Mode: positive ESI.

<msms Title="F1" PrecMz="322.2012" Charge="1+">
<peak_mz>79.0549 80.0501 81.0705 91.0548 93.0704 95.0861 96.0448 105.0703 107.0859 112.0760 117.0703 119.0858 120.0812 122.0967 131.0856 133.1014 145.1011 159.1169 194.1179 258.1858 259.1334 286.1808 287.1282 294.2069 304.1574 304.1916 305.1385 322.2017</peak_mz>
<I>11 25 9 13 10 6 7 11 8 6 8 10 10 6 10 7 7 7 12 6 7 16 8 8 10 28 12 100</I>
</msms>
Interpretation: Composition C18H28NO4+; not identified further. Confidence 0.99. RT 363 s.
Peak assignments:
322.2017: precursor
304.1916: C18H26NO3+ (loss of H2O)
294.2069: C17H28NO3+ (loss of CO)
286.1808: C18H24NO2+ (loss of 2 H2O)
259.1334: C16H19O3+ (loss of C2H9NO)
258.1858: C17H24NO+ (loss of CH2O2 + H2O)
194.1179: C11H16NO2+ (loss of C7H12O2)
131.0856: C10H11+ (loss of C8H17NO4)
122.0967: C8H12N+
120.0812: C8H10N+
119.0858: C9H11+
117.0703: C9H9+
112.0760: C6H10NO+
107.0859: C8H11+
105.0703: C8H9+
96.0448: C5H6NO+
95.0861: C7H11+
93.0704: C7H9+
91.0548: C7H7+
81.0705: C6H9+
80.0501: C5H6N+
79.0549: C6H7+

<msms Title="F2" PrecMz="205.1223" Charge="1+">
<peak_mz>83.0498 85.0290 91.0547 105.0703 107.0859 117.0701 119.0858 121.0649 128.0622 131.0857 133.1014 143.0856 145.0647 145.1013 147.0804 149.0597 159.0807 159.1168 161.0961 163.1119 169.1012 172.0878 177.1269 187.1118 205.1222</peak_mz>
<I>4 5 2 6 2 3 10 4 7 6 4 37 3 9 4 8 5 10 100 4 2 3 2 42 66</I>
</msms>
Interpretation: Composition C13H17O2+; not identified further. Confidence 1.00. RT 376 s.
Peak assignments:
205.1222: precursor
187.1118: C13H15O+ (loss of H2O)
163.1119: C11H15O+ (loss of C2H2O)
161.0961: C11H13O+ (loss of C2H4O)
159.0807: C11H11O+ (loss of C2H6O)
149.0597: C9H9O2+ (loss of C4H8)
143.0856: C11H11+ (loss of C2H6O2)
131.0857: C10H11+ (loss of C3H6O2)
121.0649: C8H9O+ (loss of C5H8O)
119.0858: C9H11+ (loss of C4H6O2)
105.0703: C8H9+ (loss of C5H8O2)
85.0290: C4H5O2+ (loss of C9H12)

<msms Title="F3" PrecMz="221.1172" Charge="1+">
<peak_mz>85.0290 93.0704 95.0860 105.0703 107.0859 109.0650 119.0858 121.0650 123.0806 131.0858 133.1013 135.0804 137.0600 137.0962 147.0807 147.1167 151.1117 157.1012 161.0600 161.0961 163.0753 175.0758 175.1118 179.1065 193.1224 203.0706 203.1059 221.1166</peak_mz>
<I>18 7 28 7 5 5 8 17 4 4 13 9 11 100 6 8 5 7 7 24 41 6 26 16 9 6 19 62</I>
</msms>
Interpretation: Composition C13H17O3+; not identified further. Confidence 1.00. RT 364 s.
Peak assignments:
221.1166: precursor
193.1224: C12H17O2+ (loss of CO)
179.1065: C11H15O2+ (loss of C2H2O)
175.1118: C12H15O+ (loss of CH2O2)
175.0758: C11H11O2+ (loss of C2H6O)
163.0753: C10H11O2+ (loss of C3H6O)
161.0961: C11H13O+ (loss of C2H4O2)
161.0600: C10H9O2+ (loss of C3H8O)
157.1012: C12H13+ (loss of CH2O2 + H2O)
151.1117: C10H15O+ (loss of C3H2O2)
147.1167: C11H15+ (loss of C2H2O3)
147.0807: C10H11O+ (loss of C3H6O2)
137.0962: C9H13O+ (loss of C4H4O2)
137.0600: C8H9O2+ (loss of C5H8O)
135.0804: C9H11O+ (loss of C4H6O2)
131.0858: C10H11+ (loss of C3H6O3)
123.0806: C8H11O+ (loss of C5H6O2)
121.0650: C8H9O+ (loss of C5H8O2)
119.0858: C9H11+ (loss of C4H6O3)
109.0650: C7H9O+ (loss of C6H8O2)
107.0859: C8H11+ (loss of C5H6O3)
105.0703: C8H9+ (loss of C5H8O3)
95.0860: C7H11+ (loss of C6H6O3)
93.0704: C7H9+ (loss of C6H8O3)
85.0290: C4H5O2+ (loss of C9H12O)

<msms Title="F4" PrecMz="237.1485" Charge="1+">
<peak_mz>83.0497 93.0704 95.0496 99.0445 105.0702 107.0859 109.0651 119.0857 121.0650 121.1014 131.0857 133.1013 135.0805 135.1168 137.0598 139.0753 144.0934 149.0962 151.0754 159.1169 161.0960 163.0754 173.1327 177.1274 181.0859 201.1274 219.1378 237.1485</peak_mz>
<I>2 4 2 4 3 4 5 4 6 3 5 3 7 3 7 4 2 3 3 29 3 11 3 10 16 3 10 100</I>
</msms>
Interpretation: Ion C14H21O3+, likely [M+H]+ of C14H20O3; structure open. Confidence 0.90. RT 366 s.
Peak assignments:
237.1485: precursor
219.1378: C14H19O2+ (loss of H2O)
201.1274: C14H17O+ (loss of 2 H2O)
181.0859: C10H13O3+ (loss of C4H8)
177.1274: C12H17O+ (loss of C2H4O2)
173.1327: C13H17+ (loss of CH2O2 + H2O)
163.0754: C10H11O2+ (loss of C4H10O)
161.0960: C11H13O+ (loss of C3H8O2)
151.0754: C9H11O2+ (loss of C5H10O)
149.0962: C10H13O+ (loss of C4H8O2)
139.0753: C8H11O2+ (loss of C6H10O)
137.0598: C8H9O2+ (loss of C6H12O)
135.1168: C10H15+ (loss of C4H6O3)
135.0805: C9H11O+ (loss of C5H10O2)
131.0857: C10H11+ (loss of C4H10O3)
121.1014: C9H13+ (loss of C5H8O3)
121.0650: C8H9O+ (loss of C6H12O2)
119.0857: C9H11+ (loss of C5H10O3)
109.0651: C7H9O+ (loss of C7H12O2)
107.0859: C8H11+ (loss of C6H10O3)
105.0702: C8H9+ (loss of C6H12O3)
99.0445: C5H7O2+ (loss of C9H14O)
95.0496: C6H7O+ (loss of C8H14O2)
93.0704: C7H9+ (loss of C7H12O3)
83.0497: C5H7O+ (loss of C9H14O2)

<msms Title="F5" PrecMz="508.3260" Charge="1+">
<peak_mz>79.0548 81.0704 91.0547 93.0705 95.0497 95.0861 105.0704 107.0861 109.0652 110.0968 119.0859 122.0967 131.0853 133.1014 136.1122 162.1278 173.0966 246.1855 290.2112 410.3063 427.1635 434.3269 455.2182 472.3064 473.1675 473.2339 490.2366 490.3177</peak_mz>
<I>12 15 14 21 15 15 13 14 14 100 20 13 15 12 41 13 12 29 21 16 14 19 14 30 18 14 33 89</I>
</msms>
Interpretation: Composition C28H46NO7+; not identified further. Confidence 0.99. RT 378 s.
Peak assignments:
490.3177: C28H44NO6+ (loss of H2O)
472.3064: C28H42NO5+ (loss of 2 H2O)
434.3269: C26H44NO4+ (loss of C2H2O3)
410.3063: C27H40NO2+ (loss of CH6O5)
246.1855: C16H24NO+
173.0966: C12H13O+
162.1278: C11H16N+
136.1122: C9H14N+
131.0853: C10H11+
122.0967: C8H12N+
119.0859: C9H11+
110.0968: C7H12N+
109.0652: C7H9O+
107.0861: C8H11+
105.0704: C8H9+
95.0861: C7H11+
95.0497: C6H7O+
93.0705: C7H9+
91.0547: C7H7+
81.0704: C6H9+
79.0548: C6H7+

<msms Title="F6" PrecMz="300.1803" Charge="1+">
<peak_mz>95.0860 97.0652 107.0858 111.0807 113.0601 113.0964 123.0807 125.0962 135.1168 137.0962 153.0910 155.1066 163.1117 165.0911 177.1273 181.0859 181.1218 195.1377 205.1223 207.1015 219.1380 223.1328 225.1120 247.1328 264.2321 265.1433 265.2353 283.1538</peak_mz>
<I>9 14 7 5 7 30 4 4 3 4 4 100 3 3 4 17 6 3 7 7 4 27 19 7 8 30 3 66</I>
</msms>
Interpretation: Ion C15H26NO5+, likely [M+NH4]+ of C15H22O5; structure open. Confidence 0.99. RT 389 s.
Peak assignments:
265.1433: C15H21O4+ (loss of H2O + NH3)
247.1328: C15H19O3+ (loss of 2 H2O + NH3)
225.1120: C12H17O4+ (loss of C3H9NO)
223.1328: C13H19O3+ (loss of C2H7NO2)
219.1380: C14H19O2+ (loss of CH7NO3)
207.1015: C12H15O3+ (loss of C3H11NO2)
205.1223: C13H17O2+ (loss of C2H9NO3)
181.0859: C10H13O3+ (loss of C5H13NO2)
155.1066: C9H15O2+ (loss of C6H11NO3)
153.0910: C9H13O2+ (loss of C6H13NO3)
125.0962: C8H13O+ (loss of C7H13NO4)
123.0807: C8H11O+ (loss of C7H15NO4)
113.0964: C7H13O+ (loss of C8H13NO4)
113.0601: C6H9O2+ (loss of C9H17NO3)
111.0807: C7H11O+ (loss of C8H15NO4)
107.0858: C8H11+ (loss of C7H15NO5)
97.0652: C6H9O+
95.0860: C7H11+

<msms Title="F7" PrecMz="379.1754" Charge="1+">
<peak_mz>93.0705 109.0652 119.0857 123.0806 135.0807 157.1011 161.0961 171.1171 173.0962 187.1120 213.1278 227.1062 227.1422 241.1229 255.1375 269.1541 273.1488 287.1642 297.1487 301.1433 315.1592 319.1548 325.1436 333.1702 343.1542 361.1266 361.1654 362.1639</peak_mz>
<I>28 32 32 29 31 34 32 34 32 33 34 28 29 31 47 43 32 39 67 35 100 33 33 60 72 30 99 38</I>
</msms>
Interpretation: Unassigned. RT 366 s.

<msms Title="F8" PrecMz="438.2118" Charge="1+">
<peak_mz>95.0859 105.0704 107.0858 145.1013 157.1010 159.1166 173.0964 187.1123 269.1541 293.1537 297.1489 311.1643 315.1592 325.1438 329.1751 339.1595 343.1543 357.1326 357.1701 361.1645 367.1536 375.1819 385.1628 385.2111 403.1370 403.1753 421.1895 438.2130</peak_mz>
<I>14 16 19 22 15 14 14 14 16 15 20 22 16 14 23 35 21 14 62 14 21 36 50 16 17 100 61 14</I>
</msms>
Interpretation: Ion C22H32NO8+, likely [M+NH4]+ of C22H28O8; structure open. Confidence 0.94. RT 384 s.
Peak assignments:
438.2130: precursor
403.1753: C22H27O7+ (loss of H2O + NH3)
385.2111: C19H31NO7+•
375.1819: C21H27O6+ (loss of CH5NO2)
361.1645: C20H25O6+ (loss of C2H7NO2)
357.1701: C21H25O5+ (loss of CH7NO3)
343.1543: C20H23O5+ (loss of C2H9NO3)
339.1595: C21H23O4+ (loss of CH9NO4)
329.1751: C20H25O4+ (loss of C2H7NO4)
325.1438: C20H21O4+ (loss of C2H11NO4)
315.1592: C19H23O4+ (loss of C3H9NO4)
311.1643: C20H23O3+ (loss of C2H9NO5)
297.1489: C19H21O3+ (loss of C3H11NO5)
293.1537: C20H21O2+ (loss of C2H11NO6)
269.1541: C18H21O2+ (loss of C4H11NO6)
187.1123: C13H15O+
173.0964: C12H13O+
157.1010: C12H13+
107.0858: C8H11+
105.0704: C8H9+
95.0859: C7H11+

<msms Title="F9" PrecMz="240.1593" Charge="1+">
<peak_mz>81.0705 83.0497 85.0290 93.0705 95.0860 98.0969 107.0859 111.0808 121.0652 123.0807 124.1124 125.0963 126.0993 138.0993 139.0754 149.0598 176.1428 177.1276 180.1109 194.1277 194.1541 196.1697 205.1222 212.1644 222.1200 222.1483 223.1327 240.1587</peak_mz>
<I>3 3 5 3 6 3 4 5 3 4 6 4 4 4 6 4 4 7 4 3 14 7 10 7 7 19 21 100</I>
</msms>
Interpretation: Composition C13H22NO3+; not identified further. Confidence 1.00. RT 375 s.
Peak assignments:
240.1587: precursor
223.1327: C13H19O3+ (loss of NH3)
212.1644: C12H22NO2+ (loss of CO)
205.1222: C13H17O2+ (loss of H2O + NH3)
196.1697: C12H22NO+ (loss of CO2)
194.1541: C12H20NO+ (loss of CH2O2)
177.1276: C12H17O+ (loss of CH5NO2)
139.0754: C8H11O2+ (loss of C5H11NO)
125.0963: C8H13O+ (loss of C5H9NO2)
124.1124: C8H14N+ (loss of C5H8O3)
123.0807: C8H11O+ (loss of C5H11NO2)
121.0652: C8H9O+ (loss of C5H13NO2)
111.0808: C7H11O+ (loss of C6H11NO2)
107.0859: C8H11+ (loss of C5H11NO3)
98.0969: C6H12N+ (loss of C7H10O3)
95.0860: C7H11+ (loss of C6H11NO3)
93.0705: C7H9+ (loss of C6H13NO3)
85.0290: C4H5O2+ (loss of C9H17NO)
83.0497: C5H7O+ (loss of C8H15NO2)
81.0705: C6H9+ (loss of C7H13NO3)

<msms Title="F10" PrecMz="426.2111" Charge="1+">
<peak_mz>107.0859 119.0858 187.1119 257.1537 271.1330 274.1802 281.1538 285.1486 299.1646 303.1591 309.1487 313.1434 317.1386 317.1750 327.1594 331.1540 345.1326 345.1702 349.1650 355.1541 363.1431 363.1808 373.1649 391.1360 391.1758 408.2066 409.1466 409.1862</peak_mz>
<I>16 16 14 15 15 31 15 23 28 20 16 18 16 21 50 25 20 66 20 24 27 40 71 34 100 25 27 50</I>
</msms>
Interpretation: Composition C21H32NO8+; not identified further. Confidence 1.00. RT 372 s.
Peak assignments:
409.1862: C21H29O8+ (loss of NH3)
391.1758: C21H27O7+ (loss of H2O + NH3)
373.1649: C21H25O6+ (loss of 2 H2O + NH3)
363.1808: C20H27O6+ (loss of CH5NO2)
355.1541: C21H23O5+ (loss of H9NO3)
349.1650: C19H25O6+ (loss of C2H7NO2)
345.1702: C20H25O5+ (loss of CH7NO3)
331.1540: C19H23O5+ (loss of C2H9NO3)
327.1594: C20H23O4+ (loss of CH9NO4)
317.1750: C19H25O4+ (loss of C2H7NO4)
317.1386: C18H21O5+ (loss of C3H11NO3)
313.1434: C19H21O4+ (loss of C2H11NO4)
309.1487: C20H21O3+ (loss of CH11NO5)
303.1591: C18H23O4+ (loss of C3H9NO4)
299.1646: C19H23O3+ (loss of C2H9NO5)
285.1486: C18H21O3+ (loss of C3H11NO5)
281.1538: C19H21O2+ (loss of C2H11NO6)
274.1802: C17H24NO2+ (loss of C4H8O6)
257.1537: C17H21O2+ (loss of C4H11NO6)
187.1119: C13H15O+
119.0858: C9H11+
107.0859: C8H11+

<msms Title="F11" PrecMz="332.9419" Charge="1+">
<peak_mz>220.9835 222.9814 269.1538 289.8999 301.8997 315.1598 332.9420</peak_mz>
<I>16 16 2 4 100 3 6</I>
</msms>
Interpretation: No confident match or formula. RT 371 s.

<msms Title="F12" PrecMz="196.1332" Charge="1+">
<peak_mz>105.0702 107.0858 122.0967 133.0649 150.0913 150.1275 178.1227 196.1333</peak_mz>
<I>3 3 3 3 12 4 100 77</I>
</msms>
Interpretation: Composition C11H18NO2+; not identified further. Confidence 1.00. RT 360 s.
Peak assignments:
196.1333: precursor
178.1227: C11H16NO+ (loss of H2O)
150.0913: C9H12NO+ (loss of C2H6O)

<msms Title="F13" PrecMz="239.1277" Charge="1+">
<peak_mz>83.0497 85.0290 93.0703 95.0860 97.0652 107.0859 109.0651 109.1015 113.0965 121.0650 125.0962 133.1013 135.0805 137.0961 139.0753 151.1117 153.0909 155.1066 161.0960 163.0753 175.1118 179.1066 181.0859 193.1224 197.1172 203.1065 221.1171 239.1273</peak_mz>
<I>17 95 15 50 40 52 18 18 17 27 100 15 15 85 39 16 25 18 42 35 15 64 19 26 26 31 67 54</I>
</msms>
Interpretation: Ion C13H19O4+, likely [M+H]+ of C13H18O4; structure open. Confidence 0.96. RT 363 s.
Peak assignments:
239.1273: precursor
221.1171: C13H17O3+ (loss of H2O)
203.1065: C13H15O2+ (loss of 2 H2O)
197.1172: C11H17O3+ (loss of C2H2O)
193.1224: C12H17O2+ (loss of CH2O2)
181.0859: C10H13O3+ (loss of C3H6O)
179.1066: C11H15O2+ (loss of C2H4O2)
175.1118: C12H15O+ (loss of CH2O2 + H2O)
163.0753: C10H11O2+ (loss of C3H8O2)
161.0960: C11H13O+ (loss of C2H6O3)
155.1066: C9H15O2+ (loss of C4H4O2)
153.0909: C9H13O2+ (loss of C4H6O2)
151.1117: C10H15O+ (loss of C3H4O3)
139.0753: C8H11O2+ (loss of C5H8O2)
137.0961: C9H13O+ (loss of C4H6O3)
135.0805: C9H11O+ (loss of C4H8O3)
125.0962: C8H13O+ (loss of C5H6O3)
121.0650: C8H9O+ (loss of C5H10O3)
113.0965: C7H13O+ (loss of C6H6O3)
109.1015: C8H13+ (loss of C5H6O4)
109.0651: C7H9O+ (loss of C6H10O3)
107.0859: C8H11+ (loss of C5H8O4)
97.0652: C6H9O+ (loss of C7H10O3)
95.0860: C7H11+ (loss of C6H8O4)
93.0703: C7H9+ (loss of C6H10O4)
85.0290: C4H5O2+ (loss of C9H14O2)
83.0497: C5H7O+ (loss of C8H12O3)

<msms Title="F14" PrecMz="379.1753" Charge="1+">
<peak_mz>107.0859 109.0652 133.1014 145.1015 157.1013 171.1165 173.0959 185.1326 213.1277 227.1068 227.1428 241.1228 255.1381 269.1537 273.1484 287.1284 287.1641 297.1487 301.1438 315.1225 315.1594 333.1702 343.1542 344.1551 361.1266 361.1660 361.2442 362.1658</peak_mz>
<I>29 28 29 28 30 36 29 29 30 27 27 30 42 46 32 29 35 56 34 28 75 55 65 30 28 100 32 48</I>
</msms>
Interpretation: Unknown. RT 360 s.

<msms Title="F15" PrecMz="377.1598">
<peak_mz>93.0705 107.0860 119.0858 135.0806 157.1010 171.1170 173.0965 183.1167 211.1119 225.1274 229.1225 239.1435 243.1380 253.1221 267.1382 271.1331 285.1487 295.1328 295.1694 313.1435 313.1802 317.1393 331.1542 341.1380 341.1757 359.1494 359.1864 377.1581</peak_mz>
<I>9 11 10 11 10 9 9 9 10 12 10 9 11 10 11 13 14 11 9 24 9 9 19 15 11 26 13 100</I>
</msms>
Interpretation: Unknown. RT 361 s.

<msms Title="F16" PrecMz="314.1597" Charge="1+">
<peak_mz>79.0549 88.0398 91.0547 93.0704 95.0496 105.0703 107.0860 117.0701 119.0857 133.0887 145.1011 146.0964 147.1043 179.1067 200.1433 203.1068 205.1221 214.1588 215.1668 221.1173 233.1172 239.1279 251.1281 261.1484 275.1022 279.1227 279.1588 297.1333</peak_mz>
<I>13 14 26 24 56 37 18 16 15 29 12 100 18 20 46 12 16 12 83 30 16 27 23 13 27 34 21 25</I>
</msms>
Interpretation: Composition C15H24NO6+; not identified further. Confidence 0.98. RT 370 s.
Peak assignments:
297.1333: C15H21O6+ (loss of NH3)
279.1227: C15H19O5+ (loss of H2O + NH3)
251.1281: C14H19O4+ (loss of CH5NO2)
239.1279: C13H19O4+ (loss of C2H5NO2)
233.1172: C14H17O3+ (loss of CH7NO3)
221.1173: C13H17O3+ (loss of C2H7NO3)
205.1221: C13H17O2+ (loss of C2H7NO4)
203.1068: C13H15O2+ (loss of C2H9NO4)
200.1433: C14H18N+ (loss of CH6O6)
179.1067: C11H15O2+ (loss of C4H9NO4)
119.0857: C9H11+ (loss of C6H13NO6)
117.0701: C9H9+ (loss of C6H15NO6)
107.0860: C8H11+
105.0703: C8H9+
95.0496: C6H7O+
93.0704: C7H9+
91.0547: C7H7+
79.0549: C6H7+

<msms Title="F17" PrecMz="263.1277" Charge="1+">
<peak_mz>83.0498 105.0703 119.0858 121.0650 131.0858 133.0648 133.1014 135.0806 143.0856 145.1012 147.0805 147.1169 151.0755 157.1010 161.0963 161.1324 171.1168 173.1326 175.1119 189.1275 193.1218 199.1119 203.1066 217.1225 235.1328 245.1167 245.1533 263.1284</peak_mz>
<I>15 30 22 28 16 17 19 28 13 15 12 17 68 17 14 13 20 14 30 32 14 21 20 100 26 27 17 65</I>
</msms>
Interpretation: Composition C15H19O4+; not identified further. Confidence 1.00. RT 378 s.
Peak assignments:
263.1284: precursor
235.1328: C14H19O3+ (loss of CO)
217.1225: C14H17O2+ (loss of CH2O2)
203.1066: C13H15O2+ (loss of C2H4O2)
199.1119: C14H15O+ (loss of CH2O2 + H2O)
189.1275: C13H17O+ (loss of C2H2O3)
175.1119: C12H15O+ (loss of C3H4O3)
173.1326: C13H17+ (loss of C2H2O4)
171.1168: C13H15+ (loss of C2H4O4)
161.1324: C12H17+ (loss of C3H2O4)
161.0963: C11H13O+ (loss of C4H6O3)
157.1010: C12H13+ (loss of C3H6O4)
151.0755: C9H11O2+ (loss of C6H8O2)
147.1169: C11H15+ (loss of C4H4O4)
147.0805: C10H11O+ (loss of C5H8O3)
143.0856: C11H11+ (loss of C4H8O4)
135.0806: C9H11O+ (loss of C6H8O3)
133.0648: C9H9O+ (loss of C6H10O3)
131.0858: C10H11+ (loss of C5H8O4)
121.0650: C8H9O+ (loss of C7H10O3)
119.0858: C9H11+ (loss of C6H8O4)
105.0703: C8H9+ (loss of C7H10O4)
83.0498: C5H7O+ (loss of C10H12O3)

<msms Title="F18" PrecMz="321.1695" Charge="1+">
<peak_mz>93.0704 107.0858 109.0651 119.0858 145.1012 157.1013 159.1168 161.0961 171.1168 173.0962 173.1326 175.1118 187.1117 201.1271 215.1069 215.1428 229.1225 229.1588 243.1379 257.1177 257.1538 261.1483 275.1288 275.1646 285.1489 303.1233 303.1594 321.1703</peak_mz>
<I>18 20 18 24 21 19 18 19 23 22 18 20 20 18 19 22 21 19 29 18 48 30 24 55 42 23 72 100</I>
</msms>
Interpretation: Composition C18H25O5+; not identified further. Confidence 1.00. RT 388 s.
Peak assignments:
321.1703: precursor
303.1594: C18H23O4+ (loss of H2O)
285.1489: C18H21O3+ (loss of 2 H2O)
275.1646: C17H23O3+ (loss of CH2O2)
275.1288: C16H19O4+ (loss of C2H6O)
261.1483: C16H21O3+ (loss of C2H4O2)
257.1538: C17H21O2+ (loss of CH2O2 + H2O)
257.1177: C16H17O3+ (loss of C2H8O2)
243.1379: C16H19O2+ (loss of C2H6O3)
229.1588: C16H21O+ (loss of C2H4O4)
229.1225: C15H17O2+ (loss of C3H8O3)
215.1428: C15H19O+ (loss of C3H6O4)
215.1069: C14H15O2+ (loss of C4H10O3)
201.1271: C14H17O+ (loss of C4H8O4)
187.1117: C13H15O+ (loss of C5H10O4)
175.1118: C12H15O+ (loss of C6H10O4)
173.1326: C13H17+ (loss of C5H8O5)
173.0962: C12H13O+ (loss of C6H12O4)
171.1168: C13H15+ (loss of C5H10O5)
161.0961: C11H13O+ (loss of C7H12O4)
157.1013: C12H13+ (loss of C6H12O5)
119.0858: C9H11+
109.0651: C7H9O+
107.0858: C8H11+
93.0704: C7H9+

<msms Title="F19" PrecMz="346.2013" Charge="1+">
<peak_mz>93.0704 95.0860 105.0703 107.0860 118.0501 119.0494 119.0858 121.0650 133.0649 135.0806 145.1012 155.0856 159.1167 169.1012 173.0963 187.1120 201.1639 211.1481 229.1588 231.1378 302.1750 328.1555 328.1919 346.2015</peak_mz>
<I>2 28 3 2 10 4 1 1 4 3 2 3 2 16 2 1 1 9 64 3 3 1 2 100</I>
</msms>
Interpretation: Composition C20H28NO4+; not identified further. Confidence 1.00. RT 387 s.
Peak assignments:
346.2015: precursor
231.1378: C15H19O2+ (loss of C5H9NO2)
229.1588: C16H21O+ (loss of C4H7NO3)
211.1481: C16H19+ (loss of C4H9NO4)
169.1012: C13H13+ (loss of C7H15NO4)
155.0856: C12H11+ (loss of C8H17NO4)
135.0806: C9H11O+
133.0649: C9H9O+
119.0494: C8H7O+
118.0501: C4H8NO3+
105.0703: C8H9+
95.0860: C7H11+

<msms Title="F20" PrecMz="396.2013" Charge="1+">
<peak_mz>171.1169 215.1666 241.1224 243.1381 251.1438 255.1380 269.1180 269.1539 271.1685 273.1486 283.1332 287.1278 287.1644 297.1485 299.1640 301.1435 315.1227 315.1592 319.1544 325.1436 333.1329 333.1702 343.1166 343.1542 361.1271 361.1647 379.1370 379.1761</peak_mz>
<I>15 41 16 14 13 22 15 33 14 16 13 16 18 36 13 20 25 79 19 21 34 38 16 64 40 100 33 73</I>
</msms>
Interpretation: Composition C20H30NO7+; not identified further. Confidence 1.00. RT 361 s.
Peak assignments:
379.1761: C20H27O7+ (loss of NH3)
361.1647: C20H25O6+ (loss of H2O + NH3)
343.1542: C20H23O5+ (loss of 2 H2O + NH3)
333.1702: C19H25O5+ (loss of CH5NO2)
325.1436: C20H21O4+ (loss of H9NO3)
319.1544: C18H23O5+ (loss of C2H7NO2)
315.1592: C19H23O4+ (loss of CH7NO3)
315.1227: C18H19O5+ (loss of C2H11NO2)
301.1435: C18H21O4+ (loss of C2H9NO3)
297.1485: C19H21O3+ (loss of CH9NO4)
287.1644: C18H23O3+ (loss of C2H7NO4)
287.1278: C17H19O4+ (loss of C3H11NO3)
283.1332: C18H19O3+ (loss of C2H11NO4)
273.1486: C17H21O3+ (loss of C3H9NO4)
269.1539: C18H21O2+ (loss of C2H9NO5)
269.1180: C17H17O3+ (loss of C3H13NO4)
255.1380: C17H19O2+ (loss of C3H11NO5)
251.1438: C18H19O+ (loss of C2H11NO6)
243.1381: C16H19O2+ (loss of C4H11NO5)
215.1666: C15H21N+•
171.1169: C13H15+

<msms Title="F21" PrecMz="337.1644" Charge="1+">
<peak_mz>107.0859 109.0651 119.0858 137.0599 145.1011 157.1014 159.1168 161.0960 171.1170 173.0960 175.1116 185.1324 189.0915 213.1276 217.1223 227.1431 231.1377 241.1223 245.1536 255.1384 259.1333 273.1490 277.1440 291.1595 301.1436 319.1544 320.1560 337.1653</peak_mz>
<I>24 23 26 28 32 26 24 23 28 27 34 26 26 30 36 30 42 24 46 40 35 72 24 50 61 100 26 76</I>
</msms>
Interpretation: Composition C18H25O6+; not identified further. Confidence 1.00. RT 379 s.
Peak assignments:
337.1653: precursor
319.1544: C18H23O5+ (loss of H2O)
301.1436: C18H21O4+ (loss of 2 H2O)
291.1595: C17H23O4+ (loss of CH2O2)
277.1440: C16H21O4+ (loss of C2H4O2)
273.1490: C17H21O3+ (loss of CH2O2 + H2O)
259.1333: C16H19O3+ (loss of C2H6O3)
255.1384: C17H19O2+ (loss of CH6O4)
245.1536: C16H21O2+ (loss of C2H4O4)
241.1223: C16H17O2+ (loss of C2H8O4)
231.1377: C15H19O2+ (loss of C3H6O4)
227.1431: C16H19O+ (loss of C2H6O5)
217.1223: C14H17O2+ (loss of C4H8O4)
213.1276: C15H17O+ (loss of C3H8O5)
189.0915: C12H13O2+ (loss of C6H12O4)
185.1324: C14H17+ (loss of C4H8O6)
175.1116: C12H15O+ (loss of C6H10O5)
173.0960: C12H13O+ (loss of C6H12O5)
171.1170: C13H15+ (loss of C5H10O6)
161.0960: C11H13O+ (loss of C7H12O5)
157.1014: C12H13+ (loss of C6H12O6)
137.0599: C8H9O2+
119.0858: C9H11+
109.0651: C7H9O+
107.0859: C8H11+

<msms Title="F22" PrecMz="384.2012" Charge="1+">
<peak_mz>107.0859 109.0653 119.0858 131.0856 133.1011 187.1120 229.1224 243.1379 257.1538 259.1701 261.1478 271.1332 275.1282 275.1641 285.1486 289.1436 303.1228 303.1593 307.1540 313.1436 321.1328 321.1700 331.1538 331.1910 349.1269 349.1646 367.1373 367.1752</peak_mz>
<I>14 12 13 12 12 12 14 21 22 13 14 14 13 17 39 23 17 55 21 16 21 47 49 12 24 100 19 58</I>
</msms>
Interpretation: Ion C19H30NO7+, likely [M+NH4]+ of C19H26O7; structure open. Confidence 0.96. RT 384 s.
Peak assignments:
367.1752: C19H27O7+ (loss of NH3)
349.1646: C19H25O6+ (loss of H2O + NH3)
321.1700: C18H25O5+ (loss of CH5NO2)
313.1436: C19H21O4+ (loss of H9NO3)
307.1540: C17H23O5+ (loss of C2H7NO2)
303.1593: C18H23O4+ (loss of CH7NO3)
303.1228: C17H19O5+ (loss of C2H11NO2)
289.1436: C17H21O4+ (loss of C2H9NO3)
285.1486: C18H21O3+ (loss of CH9NO4)
275.1641: C17H23O3+ (loss of C2H7NO4)
275.1282: C16H19O4+ (loss of C3H11NO3)
271.1332: C17H19O3+ (loss of C2H11NO4)
259.1701: C17H23O2+ (loss of C2H7NO5)
257.1538: C17H21O2+ (loss of C2H9NO5)
243.1379: C16H19O2+ (loss of C3H11NO5)
187.1120: C13H15O+ (loss of C6H15NO6)
131.0856: C10H11+
119.0858: C9H11+
109.0653: C7H9O+
107.0859: C8H11+

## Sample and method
Source given for the study: environmental samples
Instrument: Q Exactive
Preparation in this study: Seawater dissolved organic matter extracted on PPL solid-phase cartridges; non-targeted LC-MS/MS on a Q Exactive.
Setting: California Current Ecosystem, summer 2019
Extract: PPL solid-phase extraction
Material: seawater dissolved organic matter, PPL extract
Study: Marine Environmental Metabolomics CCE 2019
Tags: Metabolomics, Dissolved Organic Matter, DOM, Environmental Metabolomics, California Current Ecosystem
